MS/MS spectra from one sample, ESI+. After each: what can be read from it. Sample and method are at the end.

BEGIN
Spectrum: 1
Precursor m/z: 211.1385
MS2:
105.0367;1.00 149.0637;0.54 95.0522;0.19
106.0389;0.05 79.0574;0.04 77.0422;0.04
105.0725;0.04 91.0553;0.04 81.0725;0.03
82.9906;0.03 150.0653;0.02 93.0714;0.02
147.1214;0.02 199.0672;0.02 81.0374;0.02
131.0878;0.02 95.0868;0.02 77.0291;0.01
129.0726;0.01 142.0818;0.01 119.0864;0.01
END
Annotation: No confident match or formula. Observed at 300 s.

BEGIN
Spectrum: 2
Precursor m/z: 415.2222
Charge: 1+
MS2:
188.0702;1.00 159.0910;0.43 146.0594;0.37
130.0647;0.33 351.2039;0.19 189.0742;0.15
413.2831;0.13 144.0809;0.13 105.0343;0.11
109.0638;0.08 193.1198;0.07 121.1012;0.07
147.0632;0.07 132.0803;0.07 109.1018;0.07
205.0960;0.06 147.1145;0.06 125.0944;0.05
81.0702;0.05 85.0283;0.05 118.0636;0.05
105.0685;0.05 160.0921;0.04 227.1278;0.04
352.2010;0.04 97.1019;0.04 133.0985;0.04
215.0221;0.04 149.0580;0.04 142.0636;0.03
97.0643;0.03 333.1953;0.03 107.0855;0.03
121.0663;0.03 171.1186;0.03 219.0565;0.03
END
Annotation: Ion C23H31N2O5+, likely [M+H]+ of C23H30N2O5; structure open. Class: Carboxylic acids and derivatives. Observed at 342 s.
Annotated peaks: 81.0702 C6H9+; 85.0283 C4H5O2+; 105.0343 C7H5O+; 105.0685 C8H9+; 109.0638 C7H9O+; 109.1018 C8H13+; 118.0636 C8H8N+; 121.1012 C9H13+; 130.0647 C9H8N+; 132.0803 C9H10N+; 144.0809 C10H10N+; 146.0594 C9H8NO+; 147.1145 C6H15N2O2+; 159.0910 C10H11N2+; 188.0702 C11H10NO2+; 193.1198 C7H17N2O4+; 205.0960 C11H13N2O2+

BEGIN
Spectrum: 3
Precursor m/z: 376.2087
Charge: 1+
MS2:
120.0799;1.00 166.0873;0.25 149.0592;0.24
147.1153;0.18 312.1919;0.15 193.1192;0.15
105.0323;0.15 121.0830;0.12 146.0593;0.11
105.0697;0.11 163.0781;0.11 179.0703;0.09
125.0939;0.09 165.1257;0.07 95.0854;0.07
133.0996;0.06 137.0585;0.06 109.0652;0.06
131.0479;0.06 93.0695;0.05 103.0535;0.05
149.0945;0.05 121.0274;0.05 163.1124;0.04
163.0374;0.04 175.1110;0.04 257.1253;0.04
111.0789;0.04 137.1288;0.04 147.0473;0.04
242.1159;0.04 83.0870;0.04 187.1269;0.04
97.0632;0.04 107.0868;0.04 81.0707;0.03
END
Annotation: Ion C21H30NO5+, likely [M+H]+ of C21H29NO5; structure open. Class: Carboxylic acids and derivatives. Observed at 347 s.
Annotated peaks: 93.0695 C7H9+; 95.0854 C7H11+; 103.0535 C8H7+; 105.0323 C7H5O+; 105.0697 C8H9+; 109.0652 C7H9O+; 120.0799 C8H10N+; 121.0274 C7H5O2+; 131.0479 C9H7O+; 133.0996 C10H13+; 137.0585 C8H9O2+; 146.0593 C9H8NO+; 147.1153 C11H15+; 149.0592 C9H9O2+; 149.0945 C10H13O+; 163.1124 C11H15O+; 166.0873 C9H12NO2+; 179.0703 C10H11O3+

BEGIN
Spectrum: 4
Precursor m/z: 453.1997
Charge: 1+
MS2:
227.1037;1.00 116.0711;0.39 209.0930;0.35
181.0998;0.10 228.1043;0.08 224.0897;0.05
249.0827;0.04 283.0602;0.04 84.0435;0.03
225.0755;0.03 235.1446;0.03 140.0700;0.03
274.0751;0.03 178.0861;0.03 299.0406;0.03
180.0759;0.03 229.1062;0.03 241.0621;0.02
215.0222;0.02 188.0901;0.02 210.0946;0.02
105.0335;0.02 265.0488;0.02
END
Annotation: The ion is C20H29N4O8+. Observed at 38 s.
Annotated peaks: 116.0711 C5H10NO2+; 181.0998 C14H13+; 209.0930 C10H13N2O3+; 227.1037 C10H15N2O4+

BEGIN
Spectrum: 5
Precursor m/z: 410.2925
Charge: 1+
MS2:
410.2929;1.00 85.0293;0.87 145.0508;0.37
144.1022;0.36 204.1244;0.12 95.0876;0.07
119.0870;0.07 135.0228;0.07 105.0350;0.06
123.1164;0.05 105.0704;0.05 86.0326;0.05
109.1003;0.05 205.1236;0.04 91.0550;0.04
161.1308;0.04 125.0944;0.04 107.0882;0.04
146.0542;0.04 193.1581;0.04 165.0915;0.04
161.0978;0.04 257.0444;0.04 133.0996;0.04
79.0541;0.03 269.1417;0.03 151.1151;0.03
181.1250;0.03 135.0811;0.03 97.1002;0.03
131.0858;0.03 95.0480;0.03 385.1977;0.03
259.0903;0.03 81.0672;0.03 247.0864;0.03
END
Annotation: [M+H]+ of CAR 16:3;O, C23H39NO5 (rule-based lipid annotation). Observed at 330 s.
Annotated peaks: 79.0541 C6H7+; 85.0293 C4H5O2+; 91.0550 C7H7+; 105.0350 C7H5O+; 105.0704 C8H9+; 109.1003 C8H13+; 119.0870 C9H11+; 123.1164 C9H15+; 125.0944 C8H13O+; 133.0996 C10H13+; 144.1022 C7H14NO2+; 145.0508 C6H9O4+; 161.0978 C11H13O+; 165.0915 C10H13O2+; 193.1581 C13H21O+; 204.1244 C9H18NO4+; 205.1236 C13H17O2+; 269.1417 C14H21O5+; 410.2929 C23H40NO5+ (precursor)

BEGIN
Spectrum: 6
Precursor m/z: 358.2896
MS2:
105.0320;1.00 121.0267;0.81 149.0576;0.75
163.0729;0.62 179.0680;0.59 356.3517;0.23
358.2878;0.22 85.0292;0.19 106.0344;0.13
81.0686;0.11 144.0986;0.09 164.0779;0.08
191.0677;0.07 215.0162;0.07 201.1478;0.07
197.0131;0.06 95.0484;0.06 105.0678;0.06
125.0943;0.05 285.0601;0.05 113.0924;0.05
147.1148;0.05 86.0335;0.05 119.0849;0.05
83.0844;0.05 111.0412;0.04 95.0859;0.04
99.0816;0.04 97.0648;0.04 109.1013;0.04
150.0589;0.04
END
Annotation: Unknown. Observed at 359 s.

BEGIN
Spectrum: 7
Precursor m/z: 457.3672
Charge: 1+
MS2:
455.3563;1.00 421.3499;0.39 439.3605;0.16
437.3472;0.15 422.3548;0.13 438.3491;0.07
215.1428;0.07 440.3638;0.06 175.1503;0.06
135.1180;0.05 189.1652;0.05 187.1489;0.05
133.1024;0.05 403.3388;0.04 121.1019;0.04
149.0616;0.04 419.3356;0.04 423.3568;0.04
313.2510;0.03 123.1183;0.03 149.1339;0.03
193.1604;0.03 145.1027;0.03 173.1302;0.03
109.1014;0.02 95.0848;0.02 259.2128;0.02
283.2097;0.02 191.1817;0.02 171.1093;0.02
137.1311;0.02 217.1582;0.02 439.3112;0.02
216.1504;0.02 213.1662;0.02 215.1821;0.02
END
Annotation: The ion is best explained as C30H49O3+. Observed at 485 s.
Annotated peaks: 121.1019 C9H13+; 133.1024 C10H13+; 135.1180 C10H15+; 175.1503 C13H19+; 187.1489 C14H19+; 189.1652 C14H21+; 215.1428 C15H19O+; 403.3388 C30H43+ (3 H2O lost); 421.3499 C30H45O+ (2 H2O lost); 439.3605 C30H47O2+ (H2O lost)

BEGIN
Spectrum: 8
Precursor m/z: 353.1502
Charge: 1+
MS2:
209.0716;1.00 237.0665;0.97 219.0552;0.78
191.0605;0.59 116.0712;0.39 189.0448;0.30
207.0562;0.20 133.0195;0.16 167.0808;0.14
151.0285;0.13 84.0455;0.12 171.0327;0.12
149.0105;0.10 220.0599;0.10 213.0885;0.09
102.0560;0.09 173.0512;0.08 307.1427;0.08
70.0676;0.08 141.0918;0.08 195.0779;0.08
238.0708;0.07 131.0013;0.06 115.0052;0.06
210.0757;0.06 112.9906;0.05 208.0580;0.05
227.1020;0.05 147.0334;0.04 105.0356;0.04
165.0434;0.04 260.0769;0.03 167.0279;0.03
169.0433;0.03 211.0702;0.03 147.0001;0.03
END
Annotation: Formula only (level 4): C20H20N2O4, [M+H]+. Observed at 44 s.
Annotated peaks: 84.0455 C4H6NO+; 102.0560 C4H8NO2+; 116.0712 C5H10NO2+; 141.0918 C8H13O2+; 167.0808 C8H11N2O2+; 191.0605 C13H7N2+; 195.0779 C9H11N2O3+; 207.0562 C13H7N2O+; 209.0716 C13H9N2O+; 213.0885 C9H13N2O4+; 227.1020 C10H15N2O4+; 237.0665 C14H9N2O2+; 307.1427 C19H19N2O2+ (CH2O2 lost)

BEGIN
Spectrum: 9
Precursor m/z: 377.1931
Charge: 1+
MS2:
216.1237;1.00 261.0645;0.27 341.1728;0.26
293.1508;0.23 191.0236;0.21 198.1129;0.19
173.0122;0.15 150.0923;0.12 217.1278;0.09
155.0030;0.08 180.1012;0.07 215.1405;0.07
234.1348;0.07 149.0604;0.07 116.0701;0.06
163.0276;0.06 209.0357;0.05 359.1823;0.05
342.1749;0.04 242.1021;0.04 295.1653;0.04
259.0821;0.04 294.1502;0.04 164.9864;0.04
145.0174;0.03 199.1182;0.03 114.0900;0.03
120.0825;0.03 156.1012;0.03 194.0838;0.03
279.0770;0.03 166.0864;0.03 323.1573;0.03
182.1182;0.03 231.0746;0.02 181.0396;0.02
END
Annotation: Ion C16H29N2O8+, likely [M+H]+ of C16H28N2O8; structure open. Class: Carboxylic acids and derivatives. Observed at 29 s.
Possible structures for C16H28N2O8 [M+H]+ (probability): CC(C)C(NCC(=O)C(O)C(O)C(O)CO)C(=O)N1CCCC1C(=O)O (in silico) (0.14); something else (0.86)
Annotated peaks: 116.0701 C5H10NO2+; 149.0604 C9H9O2+; 150.0923 C9H12NO+; 180.1012 C10H14NO2+; 198.1129 C10H16NO3+; 215.1405 C10H19N2O3+; 216.1237 C10H18NO4+; 234.1348 C10H20NO5+; 293.1508 C15H21N2O4+ (CH8O4 lost); 341.1728 C16H25N2O6+ (2 H2O lost); 359.1823 C16H27N2O7+ (H2O lost)

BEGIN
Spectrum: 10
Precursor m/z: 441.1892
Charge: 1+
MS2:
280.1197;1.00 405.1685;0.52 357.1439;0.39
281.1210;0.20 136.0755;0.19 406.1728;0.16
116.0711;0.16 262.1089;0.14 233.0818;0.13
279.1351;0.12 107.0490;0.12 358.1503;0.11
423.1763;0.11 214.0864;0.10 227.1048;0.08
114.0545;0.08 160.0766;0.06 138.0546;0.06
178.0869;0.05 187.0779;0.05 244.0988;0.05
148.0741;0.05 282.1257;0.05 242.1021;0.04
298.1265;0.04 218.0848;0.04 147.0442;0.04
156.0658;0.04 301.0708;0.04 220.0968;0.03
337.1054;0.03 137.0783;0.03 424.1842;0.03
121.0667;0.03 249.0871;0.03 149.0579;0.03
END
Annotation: Ion C20H29N2O9+, likely [M+H]+ of C20H28N2O9; structure open. Observed at 37 s.
Possible structures for C20H28N2O9 [M+H]+ (probability): O=C(CNC(Cc1ccc(O)cc1)C(=O)N1CCCC1C(=O)O)C(O)C(O)C(O)CO (in silico) (0.07); O=C(O)C1CCCN1C(=O)C(Cc1ccc(O)cc1)NCC1(O)OC(CO)C(O)C1O (in silico) (0.06); something else (0.87)
Annotated peaks: 107.0490 C7H7O+; 114.0545 C5H8NO2+; 116.0711 C5H10NO2+; 136.0755 C8H10NO+; 138.0546 C7H8NO2+; 160.0766 C10H10NO+; 178.0869 C10H12NO2+; 187.0779 C12H11O2+; 214.0864 C13H12NO2+; 233.0818 C13H13O4+; 242.1021 C11H16NO5+; 244.0988 C14H14NO3+; 262.1089 C14H16NO4+; 279.1351 C14H19N2O4+; 280.1197 C14H18NO5+; 357.1439 C19H21N2O5+ (CH8O4 lost); 358.1503 C16H24NO8+ (C4H5NO lost); 405.1685 C20H25N2O7+ (2 H2O lost); 423.1763 C20H27N2O8+ (H2O lost)

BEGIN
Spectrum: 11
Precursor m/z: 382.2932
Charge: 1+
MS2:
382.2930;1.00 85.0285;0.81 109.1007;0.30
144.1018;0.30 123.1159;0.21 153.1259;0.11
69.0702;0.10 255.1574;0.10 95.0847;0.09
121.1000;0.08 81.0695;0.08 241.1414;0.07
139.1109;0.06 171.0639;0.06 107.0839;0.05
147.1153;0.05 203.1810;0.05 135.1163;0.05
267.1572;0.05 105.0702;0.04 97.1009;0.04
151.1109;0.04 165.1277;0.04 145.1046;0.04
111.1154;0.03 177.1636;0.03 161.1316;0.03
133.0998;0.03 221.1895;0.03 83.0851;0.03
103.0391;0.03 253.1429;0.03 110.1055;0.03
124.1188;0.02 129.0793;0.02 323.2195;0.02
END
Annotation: The ion is C22H40NO4+. Observed at 344 s.
Annotated peaks: 69.0702 C5H9+; 81.0695 C6H9+; 85.0285 C4H5O2+; 95.0847 C7H11+; 97.1009 C7H13+; 105.0702 C8H9+; 107.0839 C8H11+; 109.1007 C8H13+; 111.1154 C8H15+; 121.1000 C9H13+; 123.1159 C9H15+; 135.1163 C10H15+; 139.1109 C9H15O+; 144.1018 C7H14NO2+; 147.1153 C11H15+; 151.1109 C10H15O+; 153.1259 C10H17O+; 165.1277 C11H17O+; 171.0639 C8H11O4+; 203.1810 C15H23+; 241.1414 C13H21O4+; 255.1574 C14H23O4+; 267.1572 C15H23O4+; 382.2930 C22H40NO4+ (precursor)

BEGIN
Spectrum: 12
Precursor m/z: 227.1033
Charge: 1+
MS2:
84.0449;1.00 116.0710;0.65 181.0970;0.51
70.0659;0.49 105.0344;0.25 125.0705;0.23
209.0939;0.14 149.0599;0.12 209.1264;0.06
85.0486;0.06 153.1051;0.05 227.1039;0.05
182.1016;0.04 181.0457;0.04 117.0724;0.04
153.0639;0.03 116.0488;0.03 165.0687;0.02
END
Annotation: C10H14N2O4, seen as [M+H]+. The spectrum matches PyroGlu-Pro, C1CCN(C(=O)C2CCC(=O)N2)C1C(=O)O (MSI level 2). Observed at 32 s.
Annotated peaks: 70.0659 C4H8N+ pyrrolinium (proline/pyrrolidine immonium); 84.0449 C4H6NO+ (piece *C1CCC(=O)N1); 116.0710 C5H10NO2+; 125.0705 C6H9N2O+; 181.0970 C9H13N2O2+ (CH2O2 lost); 209.0939 C10H13N2O3+ (H2O lost); 227.1039 C10H15N2O4+ (precursor)

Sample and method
Organism or sample type: Homo sapiens
Mass spectrometer: maXis
Preparation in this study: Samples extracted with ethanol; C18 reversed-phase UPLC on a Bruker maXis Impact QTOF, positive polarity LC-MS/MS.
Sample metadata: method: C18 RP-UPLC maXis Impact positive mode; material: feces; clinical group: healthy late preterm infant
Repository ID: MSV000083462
